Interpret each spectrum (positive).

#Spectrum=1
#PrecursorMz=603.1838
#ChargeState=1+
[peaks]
[163.0387,2] C9H7O3+
[187.0358,3] C9H8NaO3+
[189.0517,4] C9H10NaO3+
[201.0526,6] C10H10NaO3+
[218.0548,3]
[371.1113,3]
[375.0863,3] C22H15O6+
[378.1064,4]
[390.1098,3]
[393.0938,11] C20H18NaO7+
[408.1183,52] C21H21NaO7+•
[409.1261,6] C21H22NaO7+
[573.1724,6] C30H30NaO10+ loss of CH2O
[603.1840,100] precursor
Interpretation: Ion C31H32NaO11+, likely [M+Na]+ of C31H32O11; structure open. Estimated probability 0.98. Eluted at 585 s.
Possible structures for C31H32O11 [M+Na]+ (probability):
  0.16 COc1cc(C(=O)C(CO)Oc2c(OC)cc(C3Oc4c(OC)cc(C=CC=O)cc4C3CO)cc2OC)ccc1O (in silico)
  0.84 something else

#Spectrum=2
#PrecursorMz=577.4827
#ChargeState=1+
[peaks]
[79.0544,24] C6H7+
[81.0700,67] C6H9+
[83.0857,26] C6H11+
[91.0542,31] C7H7+
[93.0699,35] C7H9+
[95.0856,58] C7H11+
[97.1012,25] C7H13+
[105.0698,32] C8H9+
[107.0856,29] C8H11+
[109.1012,42] C8H13+
[119.0856,32] C9H11+
[121.1010,34] C9H13+
[133.1011,30] C10H13+
[275.2001,100] C18H27O2+
Interpretation: Ion formula probably C36H65O5+. Estimated probability 0.60. Eluted at 848 s.

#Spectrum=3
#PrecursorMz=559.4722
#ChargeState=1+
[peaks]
[79.0544,40] C6H7+
[81.0700,100] C6H9+
[83.0857,62] C6H11+
[93.0699,58] C7H9+
[95.0855,93] C7H11+
[97.1012,37] C7H13+
[107.0855,41] C8H11+
[109.1012,44] C8H13+
[121.1011,57] C9H13+
[135.1168,45] C10H15+
[151.1118,42] C10H15O+
[265.2522,47] C18H33O+
[277.2158,71] C18H29O2+
[295.2259,37] C18H31O3+
Interpretation: Ion formula C36H63O4+; adduct and structure open. Estimated probability 0.99. Eluted at 778 s.

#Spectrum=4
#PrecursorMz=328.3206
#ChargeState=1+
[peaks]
[86.0601,13] C4H8NO+
[100.0756,22] C5H10NO+
[310.3097,100] C20H40NO+ loss of H2O
[328.3207,32] precursor
Interpretation: Ion C20H42NO2+, likely [M+H]+ of C20H41NO2; structure open. Estimated probability 0.86. Eluted at 634 s.

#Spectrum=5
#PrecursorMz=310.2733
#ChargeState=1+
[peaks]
[74.0603,9] C3H8NO+
[79.0544,10] C6H7+
[81.0701,10] C6H9+
[93.0698,14] C7H9+
[94.0653,6] C6H8N+
[95.0856,10] C7H11+
[107.0855,5] C8H11+
[124.0758,11] C7H10NO+
[155.9741,8]
[262.2525,6] C18H32N+ loss of CH4O2
[264.2693,7] C18H34N+ loss of CH2O2
[274.2537,8] C19H32N+ loss of 2 H2O
[292.2631,100] C19H34NO+ loss of H2O
[310.2742,69] precursor
Interpretation: Ion formula C19H36NO2+; adduct and structure open. Estimated probability 1.00. Eluted at 584 s.

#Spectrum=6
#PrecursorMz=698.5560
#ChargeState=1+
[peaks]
[81.0702,4]
[82.0654,8] C5H8N+
[95.0856,3]
[252.2680,10] C17H34N+
[264.2684,100] C18H34N+
[518.4968,19]
[520.5082,6] C34H66NO2+
[536.5046,3]
Interpretation: Level 3: HexCer 18:1;O2/16:1 | C40H75NO8 | [M+H]+. Double-bond positions are not determined. Eluted at 920 s.

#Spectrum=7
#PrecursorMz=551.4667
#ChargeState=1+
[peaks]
[81.0700,84] C6H9+
[83.0856,46] C6H11+
[93.0699,56] C7H9+
[95.0855,77] C7H11+
[97.1012,42] C7H13+
[105.0699,100] C8H9+
[107.0855,55] C8H11+
[109.1012,52] C8H13+
[119.0855,63] C9H11+
[121.1012,40] C9H13+
[133.1011,48] C10H13+
[145.1012,36] C11H13+
[277.2160,88] C18H29O2+
[295.2259,54] C18H31O3+
Interpretation: Ion formula probably C34H63O5+. Estimated probability 0.68. Eluted at 777 s.

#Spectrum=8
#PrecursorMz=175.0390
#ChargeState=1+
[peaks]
[89.0385,5] C7H5+ loss of C3H2O3
[91.0542,100] C7H7+ loss of C3O3
[92.9004,4]
[105.0698,4]
[119.0492,68] C8H7O+ loss of C2O2
[119.0856,9]
[133.1012,7]
[134.8523,6]
[145.0285,3]
[147.0441,40] C9H7O2+ loss of CO
[150.0242,6]
[151.9384,9]
[157.0401,5]
[175.0393,22] precursor
Interpretation: Ion formula C10H7O3+; adduct and structure open. Possibly formed in the source. Estimated probability 1.00. Eluted at 615 s.

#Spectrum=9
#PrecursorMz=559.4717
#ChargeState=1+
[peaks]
[79.0544,18] C6H7+
[81.0700,100] C6H9+
[93.0699,19] C7H9+
[95.0855,90] C7H11+
[105.0698,14] C8H9+
[107.0855,14] C8H11+
[109.1011,34] C8H13+
[119.0855,14] C9H11+
[121.1012,16] C9H13+
[123.1167,17] C9H15+
[133.1010,16] C10H13+
[173.1323,13] C13H17+
[279.2314,22] C18H31O2+
[303.2307,15] C20H31O2+
Interpretation: Ion formula probably C36H63O4+. Estimated probability 0.82. Eluted at 844 s.

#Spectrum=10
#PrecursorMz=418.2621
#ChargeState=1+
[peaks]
[81.0700,39] C6H9+
[83.0856,18] C6H11+
[93.0699,11] C7H9+
[95.0856,62] C7H11+
[105.0700,21] C8H9+
[119.0856,29] C9H11+
[121.1012,14] C9H13+
[122.0270,69] C3H8NO2S+
[133.1012,25] C10H13+
[135.1167,19] C10H15+
[137.1325,21] C10H17+
[161.1326,100] C12H17+
[179.1431,79] C12H19O+
[197.1537,12] C12H21O2+
Interpretation: Ion C21H40NO5S+, likely [M+H]+ of C21H39NO5S; structure open. Estimated probability 0.97. Eluted at 581 s.

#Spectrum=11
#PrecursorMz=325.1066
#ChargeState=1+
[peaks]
[137.0598,17] C8H9O2+
[186.0313,14] C11H6O3+•
[201.0545,32] C12H9O3+
[205.0646,29] C15H9O+
[233.0598,33] C16H9O2+ loss of C3H8O3
[237.0906,24] C16H13O2+ loss of C3H4O3
[250.0625,24] C16H10O3+•
[264.0774,15] C17H12O3+•
[265.0856,52] C17H13O3+ loss of C2H4O2
[278.0570,17] C17H10O4+•
[292.0724,40] C18H12O4+•
[293.0803,60] C18H13O4+ loss of CH4O
[307.0958,100] C19H15O4+ loss of H2O
[325.1052,62] precursor
Interpretation: Ion formula C19H17O5+; adduct and structure open. Estimated probability 1.00. Eluted at 626 s.

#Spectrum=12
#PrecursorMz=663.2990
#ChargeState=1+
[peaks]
[163.0390,2]
[203.0522,2]
[259.0790,2]
[339.1933,11] C20H28NaO3+
[347.0951,50] C12H20NaO10+
[663.2995,100] precursor
Interpretation: Ion C32H48NaO13+, likely [M+Na]+ of C32H48O13; structure open. Likely class: Prenol lipids. Estimated probability 0.99. Eluted at 586 s.

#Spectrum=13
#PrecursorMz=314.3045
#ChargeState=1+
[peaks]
[79.0545,3]
[81.0701,8] C6H9+
[82.0654,4]
[83.0857,5] C6H11+
[93.0699,5] C7H9+
[95.0855,8] C7H11+
[97.1014,4] C7H13+
[109.1014,3]
[177.0542,4]
[266.2835,15] C18H36N+ loss of CH4O2
[278.2839,10] C19H36N+ loss of 2 H2O
[296.2943,100] C19H38NO+ loss of H2O
Interpretation: Ion C19H40NO2+, likely [M+H]+ of C19H39NO2; structure open. Estimated probability 0.97. Eluted at 616 s.

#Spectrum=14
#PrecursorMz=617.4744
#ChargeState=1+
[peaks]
[79.0546,1]
[81.0700,3] C6H9+
[93.0698,2]
[95.0856,2] C7H11+
[109.1011,2] C8H13+
[121.1010,1]
[195.0992,7] C9H16NaO3+
[335.2191,19] C18H32NaO4+
[343.2247,3] C20H32NaO3+
[361.2352,42] C20H34NaO4+
[617.4755,100] precursor
Interpretation: Ion C36H66NaO6+, likely [M+Na]+ of C36H66O6; structure open. Estimated probability 0.90. Eluted at 825 s.

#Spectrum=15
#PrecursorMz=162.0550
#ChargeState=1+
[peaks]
[79.0544,7] C6H7+ loss of C3HNO2
[89.0386,39] C7H5+ loss of C2H3NO2
[95.0492,3]
[107.0491,13] C7H7O+ loss of C2HNO
[111.9687,4]
[117.0335,46] C8H5O+ loss of CH3NO
[120.8785,8]
[135.0441,100] C8H7O2+ loss of HCN
[145.0285,51] C9H5O2+ loss of NH3
[162.0551,95] precursor
Interpretation: Ion formula C9H8NO2+; adduct and structure open. Estimated probability 1.00. Eluted at 584 s.

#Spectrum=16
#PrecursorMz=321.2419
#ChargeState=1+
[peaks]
[71.0857,12]
[81.0336,15]
[81.0699,12] C6H9+
[91.0542,10] C7H7+
[93.0699,14] C7H9+
[95.0491,26] C6H7O+
[95.0853,16] C7H11+
[99.0804,12] C6H11O+
[137.0958,8] C9H13O+
[151.1118,100] C10H15O+
[161.0963,8] C11H13O+
[177.1273,15] C12H17O+
[275.2003,25] C18H27O2+ loss of C2H6O
[321.2425,21] precursor
Interpretation: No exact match. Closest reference: FA 18:4 ethyl ester ([M+H]+ 305.2475), shifted by +15.9949 (+O). So [M+H]+ of C20H32O3. The formula is firmer than the structure. Eluted at 908 s.

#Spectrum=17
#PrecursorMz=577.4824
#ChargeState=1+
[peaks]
[79.0544,30] C6H7+
[81.0700,68] C6H9+
[83.0856,46] C6H11+
[93.0699,45] C7H9+
[95.0855,50] C7H11+
[97.1012,49] C7H13+
[107.0855,34] C8H11+
[121.1012,33] C9H13+
[125.0962,30] C8H13O+
[165.1275,29] C11H17O+
[189.1121,30] C9H17O4+
[265.2524,29] C18H33O+
[277.2158,100] C18H29O2+
[295.2263,57] C18H31O3+
Interpretation: Ion formula C36H65O5+; adduct and structure open. This ion alone may not settle the call. Estimated probability 0.93. Eluted at 781 s.

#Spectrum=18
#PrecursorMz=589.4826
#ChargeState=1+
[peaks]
[79.0544,26] C6H7+
[81.0700,70] C6H9+
[83.0855,27] C6H11+
[93.0698,51] C7H9+
[95.0855,76] C7H11+
[107.0857,34] C8H11+
[109.1014,37] C8H13+
[119.0854,23] C9H11+
[121.1011,47] C9H13+
[135.1169,36] C10H15+
[261.2205,32] C18H29O+
[311.2573,39] C19H35O3+
[571.4697,30] C37H63O4+ loss of H2O
[589.4850,100] precursor
Interpretation: Ion formula C37H65O5+; adduct and structure open. Estimated probability 1.00. Eluted at 863 s.

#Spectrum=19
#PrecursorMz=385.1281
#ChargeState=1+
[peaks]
[111.0442,5] C6H7O2+
[153.0546,5] C8H9O3+
[163.0391,6] C9H7O3+
[235.0754,6] C16H11O2+
[249.0910,5] C17H13O2+
[265.0858,8] C17H13O3+
[267.1011,6] C17H15O3+
[279.1010,5] C18H15O3+
[281.0798,5] C17H13O4+
[295.0956,6] C18H15O4+ loss of C3H6O3
[307.0958,34] C19H15O4+ loss of C2H6O3
[323.0910,11] C19H15O5+ loss of C2H6O2
[325.1065,5] C19H17O5+ loss of C2H4O2
[385.1281,100] precursor
Interpretation: Ion formula C21H21O7+; adduct and structure open. Estimated probability 1.00. Eluted at 576 s.

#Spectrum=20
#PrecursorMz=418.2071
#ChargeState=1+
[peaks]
[81.0336,4] C5H5O+
[85.0285,18] C4H5O2+
[87.0079,6] C3H3O3+
[91.0541,8] C7H7+
[93.0699,100] C7H9+
[97.0285,14] C5H5O2+
[99.0439,4]
[105.0182,10] C3H5O4+
[109.0285,7] C6H5O2+
[127.0389,19] C6H7O3+
[135.1168,5] C10H15+
[145.0495,8] C6H9O4+
[159.0291,5] C6H7O5+
[231.0498,4]
Interpretation: Ion C19H32NO9+, likely [M+NH4]+ of C19H28O9; structure open. Estimated probability 0.94. Eluted at 634 s.

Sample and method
Sample origin: Solanum lycopersicum
Mass spectrometer: Q Exactive
Sample: time: 2 days post planting; method: Scherzo column, positive ESI, Q Exactive; extract: methanol-water (1:1); material: Seedling
Project: Tomato Endophyte Positive Mode
